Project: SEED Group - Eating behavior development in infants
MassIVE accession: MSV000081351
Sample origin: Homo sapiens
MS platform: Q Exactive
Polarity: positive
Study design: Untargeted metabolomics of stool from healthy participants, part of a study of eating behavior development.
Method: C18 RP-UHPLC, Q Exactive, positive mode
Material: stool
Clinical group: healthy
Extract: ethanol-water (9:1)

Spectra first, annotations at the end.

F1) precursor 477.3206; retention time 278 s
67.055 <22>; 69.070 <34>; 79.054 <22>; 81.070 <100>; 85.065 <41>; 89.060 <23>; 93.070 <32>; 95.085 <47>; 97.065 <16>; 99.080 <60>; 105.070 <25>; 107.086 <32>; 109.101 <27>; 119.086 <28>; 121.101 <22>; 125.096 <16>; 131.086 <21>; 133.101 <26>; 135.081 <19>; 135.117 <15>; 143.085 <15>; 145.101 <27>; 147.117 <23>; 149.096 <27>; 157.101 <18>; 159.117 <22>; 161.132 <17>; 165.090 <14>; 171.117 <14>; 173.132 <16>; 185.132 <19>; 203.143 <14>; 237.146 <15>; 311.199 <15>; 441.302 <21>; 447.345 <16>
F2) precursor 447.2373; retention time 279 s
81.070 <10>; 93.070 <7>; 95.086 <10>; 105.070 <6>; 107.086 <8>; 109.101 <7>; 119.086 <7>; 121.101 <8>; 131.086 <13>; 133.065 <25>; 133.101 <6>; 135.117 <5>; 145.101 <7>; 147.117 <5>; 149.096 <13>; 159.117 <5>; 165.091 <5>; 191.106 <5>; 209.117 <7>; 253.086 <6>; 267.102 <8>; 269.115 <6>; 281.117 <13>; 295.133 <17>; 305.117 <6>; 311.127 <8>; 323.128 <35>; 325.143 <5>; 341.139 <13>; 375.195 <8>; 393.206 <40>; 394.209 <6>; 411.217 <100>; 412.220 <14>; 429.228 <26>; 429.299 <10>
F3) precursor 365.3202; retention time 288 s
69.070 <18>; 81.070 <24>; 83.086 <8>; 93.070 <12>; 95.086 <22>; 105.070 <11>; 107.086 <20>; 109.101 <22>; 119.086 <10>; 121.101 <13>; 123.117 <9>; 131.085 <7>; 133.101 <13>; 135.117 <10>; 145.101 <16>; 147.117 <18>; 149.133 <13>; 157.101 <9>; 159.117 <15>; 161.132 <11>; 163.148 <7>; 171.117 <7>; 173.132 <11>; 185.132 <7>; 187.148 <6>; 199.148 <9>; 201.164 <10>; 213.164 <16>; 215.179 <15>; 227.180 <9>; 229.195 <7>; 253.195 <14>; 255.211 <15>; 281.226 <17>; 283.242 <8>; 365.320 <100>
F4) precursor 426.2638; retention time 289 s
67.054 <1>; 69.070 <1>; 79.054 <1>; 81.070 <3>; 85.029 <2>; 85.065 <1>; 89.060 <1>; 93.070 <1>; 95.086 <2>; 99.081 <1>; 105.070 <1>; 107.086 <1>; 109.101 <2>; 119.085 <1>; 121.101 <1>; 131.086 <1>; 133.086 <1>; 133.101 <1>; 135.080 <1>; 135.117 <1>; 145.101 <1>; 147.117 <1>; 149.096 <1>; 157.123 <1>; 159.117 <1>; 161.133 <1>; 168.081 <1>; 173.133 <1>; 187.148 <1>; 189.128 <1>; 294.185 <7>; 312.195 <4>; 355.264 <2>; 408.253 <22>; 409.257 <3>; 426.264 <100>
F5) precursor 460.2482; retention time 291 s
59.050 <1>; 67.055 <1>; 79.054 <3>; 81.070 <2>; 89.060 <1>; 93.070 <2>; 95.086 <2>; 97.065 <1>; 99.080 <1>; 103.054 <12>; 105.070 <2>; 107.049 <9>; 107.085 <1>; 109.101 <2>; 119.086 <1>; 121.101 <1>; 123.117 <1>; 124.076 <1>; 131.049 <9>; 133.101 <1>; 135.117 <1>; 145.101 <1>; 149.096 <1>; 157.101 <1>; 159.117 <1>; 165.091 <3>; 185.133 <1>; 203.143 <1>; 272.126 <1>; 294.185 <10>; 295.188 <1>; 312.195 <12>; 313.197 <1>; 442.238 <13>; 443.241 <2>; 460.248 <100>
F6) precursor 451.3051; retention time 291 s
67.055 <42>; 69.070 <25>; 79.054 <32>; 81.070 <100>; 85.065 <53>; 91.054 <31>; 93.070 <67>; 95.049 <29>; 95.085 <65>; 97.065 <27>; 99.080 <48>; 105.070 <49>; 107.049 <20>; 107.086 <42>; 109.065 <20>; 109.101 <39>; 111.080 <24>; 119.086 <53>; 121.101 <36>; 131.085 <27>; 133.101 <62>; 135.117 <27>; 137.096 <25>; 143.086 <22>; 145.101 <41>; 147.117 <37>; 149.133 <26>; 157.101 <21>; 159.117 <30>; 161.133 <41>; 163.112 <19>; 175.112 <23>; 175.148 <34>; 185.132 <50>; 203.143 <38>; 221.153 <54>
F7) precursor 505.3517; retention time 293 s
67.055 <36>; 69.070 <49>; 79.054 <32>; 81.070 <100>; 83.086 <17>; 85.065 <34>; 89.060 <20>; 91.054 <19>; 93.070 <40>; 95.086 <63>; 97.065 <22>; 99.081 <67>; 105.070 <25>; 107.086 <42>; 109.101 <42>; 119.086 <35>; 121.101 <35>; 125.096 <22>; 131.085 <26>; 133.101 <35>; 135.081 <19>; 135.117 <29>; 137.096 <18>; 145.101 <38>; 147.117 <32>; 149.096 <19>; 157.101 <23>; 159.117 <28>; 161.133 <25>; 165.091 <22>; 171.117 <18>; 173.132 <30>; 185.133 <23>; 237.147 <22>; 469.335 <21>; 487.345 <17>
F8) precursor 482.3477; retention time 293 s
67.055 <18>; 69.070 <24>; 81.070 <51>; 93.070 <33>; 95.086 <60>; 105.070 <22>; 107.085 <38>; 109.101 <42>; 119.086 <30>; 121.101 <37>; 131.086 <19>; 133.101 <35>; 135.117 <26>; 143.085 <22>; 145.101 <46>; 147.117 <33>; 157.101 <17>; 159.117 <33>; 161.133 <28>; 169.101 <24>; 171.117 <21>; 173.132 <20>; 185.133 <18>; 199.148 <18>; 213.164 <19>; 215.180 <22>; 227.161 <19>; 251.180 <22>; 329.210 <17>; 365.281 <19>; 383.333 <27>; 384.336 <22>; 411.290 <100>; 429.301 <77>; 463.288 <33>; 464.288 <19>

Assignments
F1 (477.3206): Composition C28H45O6+; not identified further. Class: Prenol lipids.
Peak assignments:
m/z 441.302 C28H41O4+ loss of 2 H2O
m/z 203.143 C14H19O+
m/z 185.132 C14H17+
m/z 173.132 C13H17+
m/z 171.117 C13H15+
m/z 165.090 C10H13O2+
m/z 161.132 C12H17+
m/z 159.117 C12H15+
m/z 157.101 C12H13+
m/z 149.096 C10H13O+
m/z 147.117 C11H15+
m/z 145.101 C11H13+
m/z 143.085 C11H11+
m/z 135.117 C10H15+
m/z 135.081 C9H11O+
m/z 131.086 C10H11+
m/z 125.096 C8H13O+
m/z 119.086 C9H11+
m/z 109.101 C8H13+
m/z 107.086 C8H11+
m/z 105.070 C8H9+
m/z 99.080 C6H11O+
m/z 97.065 C6H9O+
m/z 95.085 C7H11+
m/z 93.070 C7H9+
m/z 85.065 C5H9O+
m/z 81.070 C6H9+
m/z 79.054 C6H7+
m/z 69.070 C5H9+
m/z 67.055 C5H7+
F2 (447.2373): Composition C25H35O7+; not identified further.
Peak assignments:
m/z 429.228 C25H33O6+ loss of H2O
m/z 411.217 C25H31O5+ loss of 2 H2O
m/z 393.206 C25H29O4+ loss of 3 H2O
m/z 375.195 C25H27O3+ loss of H8O4
m/z 209.117 C12H17O3+
m/z 191.106 C12H15O2+
m/z 165.091 C10H13O2+
m/z 159.117 C12H15+
m/z 149.096 C10H13O+
m/z 147.117 C11H15+
m/z 145.101 C11H13+
m/z 135.117 C10H15+
m/z 133.065 C9H9O+
m/z 131.086 C10H11+
m/z 119.086 C9H11+
m/z 109.101 C8H13+
m/z 107.086 C8H11+
m/z 105.070 C8H9+
m/z 95.086 C7H11+
m/z 93.070 C7H9+
m/z 81.070 C6H9+
F3 (365.3202): Composition C27H41+; not identified further. Class: Steroids and steroid derivatives.
Peak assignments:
m/z 365.320 C27H41+ precursor
m/z 283.242 C21H31+ loss of C6H10
m/z 281.226 C21H29+ loss of C6H12
m/z 255.211 C19H27+
m/z 253.195 C19H25+
m/z 229.195 C17H25+
m/z 227.180 C17H23+
m/z 215.179 C16H23+
m/z 213.164 C16H21+
m/z 201.164 C15H21+
m/z 199.148 C15H19+
m/z 187.148 C14H19+
m/z 185.132 C14H17+
m/z 173.132 C13H17+
m/z 171.117 C13H15+
m/z 163.148 C12H19+
m/z 161.132 C12H17+
m/z 159.117 C12H15+
m/z 157.101 C12H13+
m/z 149.133 C11H17+
m/z 147.117 C11H15+
m/z 145.101 C11H13+
m/z 135.117 C10H15+
m/z 131.085 C10H11+
m/z 123.117 C9H15+
m/z 119.086 C9H11+
m/z 109.101 C8H13+
m/z 107.086 C8H11+
m/z 105.070 C8H9+
m/z 95.086 C7H11+
m/z 93.070 C7H9+
m/z 83.086 C6H11+
m/z 81.070 C6H9+
m/z 69.070 C5H9+
F4 (426.2638): Ion C26H36NO4+, likely [M+H]+ of C26H35NO4; structure open.
Peak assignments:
m/z 426.264 C26H36NO4+ precursor
m/z 408.253 C26H34NO3+ loss of H2O
m/z 355.264 C24H35O2+ loss of C2HNO2
m/z 312.195 C20H26NO2+
m/z 294.185 C20H24NO+
m/z 159.117 C12H15+
m/z 149.096 C10H13O+
m/z 145.101 C11H13+
m/z 131.086 C10H11+
m/z 119.085 C9H11+
m/z 109.101 C8H13+
m/z 107.086 C8H11+
m/z 105.070 C8H9+
m/z 95.086 C7H11+
m/z 93.070 C7H9+
m/z 85.065 C5H9O+
m/z 85.029 C4H5O2+
m/z 81.070 C6H9+
m/z 69.070 C5H9+
m/z 67.054 C5H7+
Chance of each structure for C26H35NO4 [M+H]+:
Piriprost, CCCCCC(O)C=CC1c2cc(CCCCC(=O)O)n(-c3ccccc3)c2CC1O (17%)
other (83%)
F5 (460.2482): Composition C29H34NO4+; not identified further. Class: Prenol lipids.
Peak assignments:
m/z 460.248 C29H34NO4+ precursor
m/z 442.238 C29H32NO3+ loss of H2O
m/z 312.195 C20H26NO2+
m/z 294.185 C20H24NO+
m/z 203.143 C14H19O+
m/z 185.133 C14H17+
m/z 165.091 C10H13O2+
m/z 159.117 C12H15+
m/z 157.101 C12H13+
m/z 149.096 C10H13O+
m/z 145.101 C11H13+
m/z 135.117 C10H15+
m/z 131.049 C9H7O+
m/z 124.076 C7H10NO+
m/z 123.117 C9H15+
m/z 119.086 C9H11+
m/z 109.101 C8H13+
m/z 107.085 C8H11+
m/z 107.049 C7H7O+
m/z 105.070 C8H9+
m/z 103.054 C8H7+
m/z 99.080 C6H11O+
m/z 97.065 C6H9O+
m/z 95.086 C7H11+
m/z 93.070 C7H9+
m/z 81.070 C6H9+
m/z 79.054 C6H7+
m/z 67.055 C5H7+
m/z 59.050 C3H7O+
F6 (451.3051): Composition C26H43O6+; not identified further.
Peak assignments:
m/z 221.153 C14H21O2+
m/z 203.143 C14H19O+
m/z 185.132 C14H17+
m/z 175.148 C13H19+
m/z 175.112 C12H15O+
m/z 163.112 C11H15O+
m/z 161.133 C12H17+
m/z 159.117 C12H15+
m/z 157.101 C12H13+
m/z 149.133 C11H17+
m/z 147.117 C11H15+
m/z 145.101 C11H13+
m/z 143.086 C11H11+
m/z 137.096 C9H13O+
m/z 135.117 C10H15+
m/z 131.085 C10H11+
m/z 119.086 C9H11+
m/z 111.080 C7H11O+
m/z 109.101 C8H13+
m/z 109.065 C7H9O+
m/z 107.086 C8H11+
m/z 107.049 C7H7O+
m/z 105.070 C8H9+
m/z 99.080 C6H11O+
m/z 97.065 C6H9O+
m/z 95.085 C7H11+
m/z 95.049 C6H7O+
m/z 93.070 C7H9+
m/z 91.054 C7H7+
m/z 85.065 C5H9O+
m/z 81.070 C6H9+
m/z 79.054 C6H7+
m/z 69.070 C5H9+
m/z 67.055 C5H7+
F7 (505.3517): Composition C30H49O6+; not identified further.
Peak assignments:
m/z 185.133 C14H17+
m/z 173.132 C13H17+
m/z 171.117 C13H15+
m/z 165.091 C10H13O2+
m/z 161.133 C12H17+
m/z 159.117 C12H15+
m/z 157.101 C12H13+
m/z 149.096 C10H13O+
m/z 147.117 C11H15+
m/z 145.101 C11H13+
m/z 137.096 C9H13O+
m/z 135.117 C10H15+
m/z 135.081 C9H11O+
m/z 131.085 C10H11+
m/z 125.096 C8H13O+
m/z 119.086 C9H11+
m/z 109.101 C8H13+
m/z 107.086 C8H11+
m/z 105.070 C8H9+
m/z 99.081 C6H11O+
m/z 97.065 C6H9O+
m/z 95.086 C7H11+
m/z 93.070 C7H9+
m/z 91.054 C7H7+
m/z 85.065 C5H9O+
m/z 83.086 C6H11+
m/z 81.070 C6H9+
m/z 79.054 C6H7+
m/z 69.070 C5H9+
m/z 67.055 C5H7+
F8 (482.3477): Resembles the [M+NH4]+ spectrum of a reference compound (CCC1C(O)C2C(CC(O)C3(C)C(C(C)CC(C)C(=O)O)CCC23)C2(C)CCC(O)CC12, m/z 468.3684); the precursor differs by +O -H2. That gives C27H44O6 ([M+NH4]+). The formula is firmer than the structure.
Peak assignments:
m/z 429.301 C27H41O4+ loss of 2 H2O + NH3
m/z 411.290 C27H39O3+ loss of H9NO3
m/z 213.164 C16H21+
m/z 199.148 C15H19+
m/z 185.133 C14H17+
m/z 173.132 C13H17+
m/z 171.117 C13H15+
m/z 161.133 C12H17+
m/z 159.117 C12H15+
m/z 157.101 C12H13+
m/z 147.117 C11H15+
m/z 145.101 C11H13+
m/z 143.085 C11H11+
m/z 135.117 C10H15+
m/z 131.086 C10H11+
m/z 119.086 C9H11+
m/z 109.101 C8H13+
m/z 107.085 C8H11+
m/z 105.070 C8H9+
m/z 95.086 C7H11+
m/z 93.070 C7H9+
m/z 81.070 C6H9+
m/z 69.070 C5H9+
m/z 67.055 C5H7+
